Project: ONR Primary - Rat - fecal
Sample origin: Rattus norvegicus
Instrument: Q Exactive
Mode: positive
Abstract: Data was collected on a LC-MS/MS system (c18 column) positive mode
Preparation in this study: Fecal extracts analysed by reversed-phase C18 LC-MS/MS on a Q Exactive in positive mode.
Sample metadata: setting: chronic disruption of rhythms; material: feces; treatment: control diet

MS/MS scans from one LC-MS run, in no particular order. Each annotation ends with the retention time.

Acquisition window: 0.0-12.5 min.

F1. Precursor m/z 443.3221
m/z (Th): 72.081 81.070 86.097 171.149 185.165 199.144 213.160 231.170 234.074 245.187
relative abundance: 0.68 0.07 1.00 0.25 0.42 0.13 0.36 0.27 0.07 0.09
label: [C4H10N+] [C6H9+] [C5H12N+] [C9H19N2O+] [C10H21N2O+] [C10H19N2O2+] [C11H21N2O2+] [C11H23N2O3+] - [C12H25N2O3+ (C10H18N2O2 lost)]
Assignment: Ion C22H43N4O5+, likely [M+H]+ of C22H42N4O5; structure open. Confidence 0.96. Retention time: 192 s.

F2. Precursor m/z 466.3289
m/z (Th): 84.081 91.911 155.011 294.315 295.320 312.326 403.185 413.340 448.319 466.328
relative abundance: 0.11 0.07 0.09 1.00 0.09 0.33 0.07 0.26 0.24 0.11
label: [C5H10N+] - [C3H8O5P+] [C20H40N+ (C3H9O6P lost)] - [C20H42NO+ (C3H7O5P lost)] - - [C23H47NO5P+ (H2O lost)] [C23H49NO6P+ (precursor)]
Assignment: Ion C23H49NO6P+, likely [M+H]+ of C23H48NO6P; structure open. Confidence 0.94. Retention time: 419 s.
Possible structures for C23H48NO6P [M+H]+ (probability): CCCCCCCCC=CCCCCCCCCNCCOP(=O)(O)OCC(O)CO (in silico): 0.15 | not listed: 0.85

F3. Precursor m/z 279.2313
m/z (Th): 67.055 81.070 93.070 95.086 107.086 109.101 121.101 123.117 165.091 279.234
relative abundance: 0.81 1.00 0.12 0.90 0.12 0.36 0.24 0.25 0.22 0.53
label: [C5H7+] [C6H9+ (C12H22O2 lost)] [C7H9+ (C11H22O2 lost)] [C7H11+ (C11H20O2 lost)] - [C8H13+ (C10H18O2 lost)] [C9H13+ (C9H18O2 lost)] [C9H15+ (C9H16O2 lost)] - [C18H31O2+ (precursor)]
Assignment: C18H30O2, [M+H]+: FA 18:3 or an isomer (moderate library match). The chain is known only by its carbons and double bonds. Retention time: 274 s.

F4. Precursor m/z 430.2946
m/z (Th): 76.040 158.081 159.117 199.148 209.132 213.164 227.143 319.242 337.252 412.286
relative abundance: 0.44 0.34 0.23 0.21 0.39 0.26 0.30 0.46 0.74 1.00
label: [C2H6NO2+] [C7H12NO3+] [C12H15+] [C15H19+] [C16H17+] [C16H21+] [C16H19O+] [C24H31+ (C2H9NO4 lost)] [C24H33O+ (C2H7NO3 lost)] [C26H38NO3+ (H2O lost)]
Assignment: glycocholic acid, C26H43NO6, [M+H-2H2O]+, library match (level 2). SMILES CC(CCC(=O)NCC(=O)O)C1CCC2C3C(O)CC4CC(O)CCC4(C)C3CC(O)C12C. Retention time: 269 s.

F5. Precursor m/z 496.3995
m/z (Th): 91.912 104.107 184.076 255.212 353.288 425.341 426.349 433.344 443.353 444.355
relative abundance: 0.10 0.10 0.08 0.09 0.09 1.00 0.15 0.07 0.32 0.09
label: - - [C12H10NO+] [C19H27+] - [C29H45O2+ (H9NO3 lost)] [C29H46O2+•] - [C29H47O3+ (2 H2O + NH3 lost)] -
Assignment: Ion C29H54NO5+, likely [M+NH4]+ of C29H50O5; structure open. Class: Steroids and steroid derivatives. Confidence 0.92. Retention time: 388 s.

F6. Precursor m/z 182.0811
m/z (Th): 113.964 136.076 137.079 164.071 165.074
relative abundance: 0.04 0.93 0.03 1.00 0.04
label: - [C8H10NO+ (CH2O2 lost)] - [C9H10NO2+ (H2O lost)] -
Assignment: Composition C9H12NO3+; not identified further. Confidence 1.00. Retention time: 172 s.

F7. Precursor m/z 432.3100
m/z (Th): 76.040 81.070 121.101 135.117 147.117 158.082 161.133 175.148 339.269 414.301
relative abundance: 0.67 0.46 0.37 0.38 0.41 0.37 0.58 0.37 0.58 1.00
label: [C2H6NO2+] [C6H9+] [C9H13+] [C10H15+] [C11H15+] [C7H12NO3+] [C12H17+] [C13H19+] [C24H35O+ (C2H7NO3 lost)] [C26H40NO3+ (H2O lost)]
Assignment: Neutral formula C26H43NO5 ([M+H-H2O]+); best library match Glycoursodeoxycholic acid, SMILES CC(CCC(=O)NCC(=O)O)C1CCC2C3C(O)CC4CC(O)CCC4(C)C3CCC12C. Retention time: 274 s.

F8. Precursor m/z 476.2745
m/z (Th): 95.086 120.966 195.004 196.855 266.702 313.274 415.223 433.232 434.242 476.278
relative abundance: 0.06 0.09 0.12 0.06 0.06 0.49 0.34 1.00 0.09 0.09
label: [C7H11+] - - - - [C19H37O3+ (C2H7NNaO4P lost)] [C19H37NaO6P+ (C2H7NO lost)] [C19H39NaO7P+ (C2H5N lost)] - [C21H44NNaO7P+ (precursor)]
Assignment: Lipid LPE 16:0 (C21H44NO7P, [M+Na]+), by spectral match. Retention time: 370 s.

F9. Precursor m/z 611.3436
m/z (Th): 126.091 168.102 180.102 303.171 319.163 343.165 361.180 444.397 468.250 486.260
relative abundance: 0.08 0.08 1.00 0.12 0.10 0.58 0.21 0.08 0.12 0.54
label: [C7H12NO+] [C9H14NO2+] [C10H14NO2+] [C17H23N2O3+] - [C19H23N2O4+] [C24H25O3+] - [C26H34N3O5+ (C7H13NO2 lost)] [C26H36N3O6+ (C7H11NO lost)]
Assignment: Ion C33H47N4O7+, likely [M+H]+ of C33H46N4O7; structure open. Class: Tetrapyrroles and derivatives. Confidence 0.93. Retention time: 280 s.

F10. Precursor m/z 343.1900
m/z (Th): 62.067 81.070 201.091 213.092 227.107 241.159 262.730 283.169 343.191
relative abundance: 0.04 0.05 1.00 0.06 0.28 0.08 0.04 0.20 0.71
label: - [C6H9+] [C13H13O2+ (C8H14O2 lost)] [C14H13O2+ (C7H14O2 lost)] [C15H15O2+ (C6H12O2 lost)] [C17H21O+ (C4H6O3 lost)] - [C19H23O2+ (C2H4O2 lost)] [C21H27O4+ (precursor)]
Assignment: Composition C21H27O4+; not identified further. Confidence 1.00. Retention time: 337 s.

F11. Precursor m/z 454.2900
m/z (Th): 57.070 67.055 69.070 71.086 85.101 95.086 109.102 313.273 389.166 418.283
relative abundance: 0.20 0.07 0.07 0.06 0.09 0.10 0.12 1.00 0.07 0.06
label: [C4H9+] [C5H7+] [C5H9+] [C5H11+] [C6H13+] [C7H11+] [C8H13+] [C19H37O3+ (C2H8NO4P lost)] - -
Assignment: Composition C21H45NO7P+; not identified further. Class: Glycerophospholipids. Confidence 1.00. Retention time: 364 s.

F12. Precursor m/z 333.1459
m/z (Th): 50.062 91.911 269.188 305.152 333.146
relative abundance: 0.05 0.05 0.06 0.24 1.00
label: - - - [C19H22NaO2+ (CO lost)] [C20H22NaO3+ (precursor)]
Assignment: Composition C20H22NaO3+; not identified further. This ion alone may not settle the call. Confidence 0.95. Retention time: 382 s.
